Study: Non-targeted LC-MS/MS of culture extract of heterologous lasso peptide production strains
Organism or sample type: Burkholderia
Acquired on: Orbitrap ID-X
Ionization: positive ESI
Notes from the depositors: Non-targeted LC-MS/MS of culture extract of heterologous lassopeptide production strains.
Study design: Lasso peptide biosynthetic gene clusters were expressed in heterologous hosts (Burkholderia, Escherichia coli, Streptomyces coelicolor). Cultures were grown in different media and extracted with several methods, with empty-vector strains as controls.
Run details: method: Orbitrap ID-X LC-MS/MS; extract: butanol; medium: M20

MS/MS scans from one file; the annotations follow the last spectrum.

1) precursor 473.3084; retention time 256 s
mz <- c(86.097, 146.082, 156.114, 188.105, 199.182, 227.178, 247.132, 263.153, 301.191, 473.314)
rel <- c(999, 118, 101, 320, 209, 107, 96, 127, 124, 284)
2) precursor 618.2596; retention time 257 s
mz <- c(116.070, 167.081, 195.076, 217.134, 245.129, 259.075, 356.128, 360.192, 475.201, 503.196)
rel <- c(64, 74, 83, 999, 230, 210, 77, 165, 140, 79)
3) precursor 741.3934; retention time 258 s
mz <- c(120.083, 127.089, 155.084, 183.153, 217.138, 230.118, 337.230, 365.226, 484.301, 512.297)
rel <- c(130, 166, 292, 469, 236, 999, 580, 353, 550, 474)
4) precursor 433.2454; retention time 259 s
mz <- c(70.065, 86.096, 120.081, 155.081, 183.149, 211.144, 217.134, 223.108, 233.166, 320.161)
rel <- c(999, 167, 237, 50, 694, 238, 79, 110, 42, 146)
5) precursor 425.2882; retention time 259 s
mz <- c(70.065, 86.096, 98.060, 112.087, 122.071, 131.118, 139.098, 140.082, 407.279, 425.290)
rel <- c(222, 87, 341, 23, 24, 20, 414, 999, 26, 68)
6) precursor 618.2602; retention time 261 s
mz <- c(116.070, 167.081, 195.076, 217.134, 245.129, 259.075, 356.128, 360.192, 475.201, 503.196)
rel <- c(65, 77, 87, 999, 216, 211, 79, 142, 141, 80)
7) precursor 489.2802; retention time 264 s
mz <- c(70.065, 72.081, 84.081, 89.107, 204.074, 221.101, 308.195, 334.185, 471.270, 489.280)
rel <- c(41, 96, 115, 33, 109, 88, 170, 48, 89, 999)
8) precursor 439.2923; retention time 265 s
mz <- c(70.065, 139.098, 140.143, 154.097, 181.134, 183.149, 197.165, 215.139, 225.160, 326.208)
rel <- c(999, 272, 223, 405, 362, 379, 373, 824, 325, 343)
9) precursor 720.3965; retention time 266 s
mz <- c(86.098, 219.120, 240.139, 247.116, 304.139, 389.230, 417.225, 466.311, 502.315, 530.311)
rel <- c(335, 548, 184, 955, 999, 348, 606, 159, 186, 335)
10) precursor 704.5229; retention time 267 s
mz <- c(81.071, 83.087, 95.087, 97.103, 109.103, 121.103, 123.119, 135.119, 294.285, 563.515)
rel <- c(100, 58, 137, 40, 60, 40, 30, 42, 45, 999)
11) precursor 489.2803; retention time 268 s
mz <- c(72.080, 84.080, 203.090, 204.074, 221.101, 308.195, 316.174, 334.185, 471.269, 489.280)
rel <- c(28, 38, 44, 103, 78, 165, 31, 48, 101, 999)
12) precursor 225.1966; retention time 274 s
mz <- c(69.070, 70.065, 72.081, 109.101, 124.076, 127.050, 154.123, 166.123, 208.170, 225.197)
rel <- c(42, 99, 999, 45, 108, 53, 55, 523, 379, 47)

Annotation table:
1 (473.3084): Likely formula C21H40N6O6 ([M+H]+, ion C21H41N6O6+). Confidence 0.96.
Annotated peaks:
- m/z 86.097 C5H12N+
- m/z 301.191 C18H25N2O2+
- m/z 473.314 C21H41N6O6+ precursor
2 (618.2596): Likely formula C29H39N5O8S ([M+H]+, ion C29H40N5O8S+). Class: Polypeptides. Confidence 0.98.
Chance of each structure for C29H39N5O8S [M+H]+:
- CS(=O)CCC(NC(=O)C1CCC(=O)N1)C(=O)N1CCCC1C(=O)NC(Cc1ccccc1)C(=O)N1CCCC1C(=O)O (in silico) (14%)
- not listed (86%)
Annotated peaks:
- m/z 116.070 C5H10NO2+
- m/z 167.081 C8H11N2O2+
- m/z 195.076 C9H11N2O3+
- m/z 217.134 C13H17N2O+
- m/z 245.129 C14H17N2O2+
- m/z 356.128 C15H22N3O5S+
- m/z 475.201 C23H31N4O5S+
- m/z 503.196 C24H31N4O6S+
3 (741.3934): Likely formula C36H52N8O9 ([M+H]+, ion C36H53N8O9+). Confidence 0.98.
Chance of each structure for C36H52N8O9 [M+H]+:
- CCC(C)C(NC(=O)C1CCCN1C(=O)CNC(=O)C1CCCN1C(=O)C(N)Cc1ccccc1)C(=O)N1CCCC1C(=O)NC(CC(N)=O)C(=O)O (48%)
- not listed (52%)
Annotated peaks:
- m/z 230.118 C14H16NO2+
- m/z 337.230 C11H29N8O4+
4 (433.2454): Likely formula C22H32N4O5 ([M+H]+, ion C22H33N4O5+). Class: Polypeptides. Confidence 0.98.
Chance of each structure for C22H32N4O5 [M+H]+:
- CCC(C)C(N)C(=O)N1CCCC1C(=O)NC(Cc1ccccc1)C(=O)NCC(=O)O (in silico) (13%)
- CC(C)CC(N)C(=O)N1CCCC1C(=O)NC(Cc1ccccc1)C(=O)NCC(=O)O (in silico) (7%)
- not listed (80%)
Annotated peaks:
- m/z 70.065 C4H8N+
- m/z 86.096 C5H12N+
- m/z 120.081 C8H10N+
- m/z 155.081 C7H11N2O2+
- m/z 183.149 C10H19N2O+
- m/z 211.144 C11H19N2O2+
- m/z 217.134 C13H17N2O+
- m/z 223.108 C11H15N2O3+
- m/z 233.166 C14H21N2O+
- m/z 320.161 C16H22N3O4+
5 (425.2882): The ion is C20H37N6O4+. This ion alone may not settle the call.
Annotated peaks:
- m/z 70.065 C4H8N+
- m/z 86.096 C5H12N+
- m/z 98.060 C5H8NO+
- m/z 139.098 C6H11N4+
- m/z 140.082 C6H10N3O+
- m/z 425.290 C20H37N6O4+ precursor
6 (618.2602): Likely formula C29H39N5O8S ([M+H]+, ion C29H40N5O8S+). Class: Polypeptides.
Chance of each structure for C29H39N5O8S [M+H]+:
- CS(=O)CCC(NC(=O)C1CCC(=O)N1)C(=O)N1CCCC1C(=O)NC(Cc1ccccc1)C(=O)N1CCCC1C(=O)O (in silico) (12%)
- not listed (88%)
Annotated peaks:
- m/z 116.070 C5H10NO2+
- m/z 167.081 C8H11N2O2+
- m/z 195.076 C9H11N2O3+
- m/z 217.134 C13H17N2O+
- m/z 245.129 C14H17N2O2+
- m/z 356.128 C15H22N3O5S+
- m/z 475.201 C23H31N4O5S+
- m/z 503.196 C24H31N4O6S+
7 (489.2802): Likely formula C22H38N6O5 ([M+Na]+, ion C22H38N6NaO5+). Confidence 0.98.
Annotated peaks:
- m/z 70.065 C4H8N+
- m/z 72.081 C4H10N+
- m/z 84.081 C5H10N+
- m/z 89.107 C4H13N2+
- m/z 204.074 C8H11N3NaO2+
- m/z 221.101 C8H14N4NaO2+
- m/z 308.195 C14H27N3NaO3+
- m/z 334.185 C14H25N5NaO3+
- m/z 471.270 C22H36N6NaO4+ (H2O lost)
- m/z 489.280 C22H38N6NaO5+ precursor
8 (439.2923): Likely formula C22H38N4O5 ([M+H]+, ion C22H39N4O5+). Class: Carboxylic acids and derivatives.
Annotated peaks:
- m/z 70.065 C4H8N+
- m/z 139.098 C6H11N4+
- m/z 140.143 C9H18N+
- m/z 154.097 C7H12N3O+
- m/z 181.134 C10H17N2O+
- m/z 183.149 C10H19N2O+
- m/z 197.165 C11H21N2O+
- m/z 215.139 C10H19N2O3+
- m/z 225.160 C12H21N2O2+
- m/z 326.208 C16H28N3O4+
9 (720.3965): No confident match or formula.
10 (704.5229): The ion is C38H75NO8P+. Class: Glycerophospholipids. Confidence 0.91.
Annotated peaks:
- m/z 563.515 C33H72O4P+
11 (489.2803): Likely formula C22H38N6O5 ([M+Na]+, ion C22H38N6NaO5+).
Annotated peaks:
- m/z 72.080 C4H10N+
- m/z 84.080 C5H10N+
- m/z 203.090 C8H12N4NaO+
- m/z 204.074 C8H11N3NaO2+
- m/z 221.101 C8H14N4NaO2+
- m/z 308.195 C14H27N3NaO3+
- m/z 316.174 C14H23N5NaO2+
- m/z 334.185 C14H25N5NaO3+
- m/z 471.269 C22H36N6NaO4+ (H2O lost)
- m/z 489.280 C22H38N6NaO5+ precursor
12 (225.1966): Likely formula C13H24N2O ([M+H]+, ion C13H25N2O+).
Annotated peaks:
- m/z 69.070 C5H9+
- m/z 70.065 C4H8N+
- m/z 72.081 C4H10N+
- m/z 109.101 C8H13+
- m/z 124.076 C7H10NO+
- m/z 154.123 C9H16NO+ (C4H9N lost)
- m/z 166.123 C10H16NO+ (C3H9N lost)
- m/z 208.170 C13H22NO+ (NH3 lost)
- m/z 225.197 C13H25N2O+ precursor
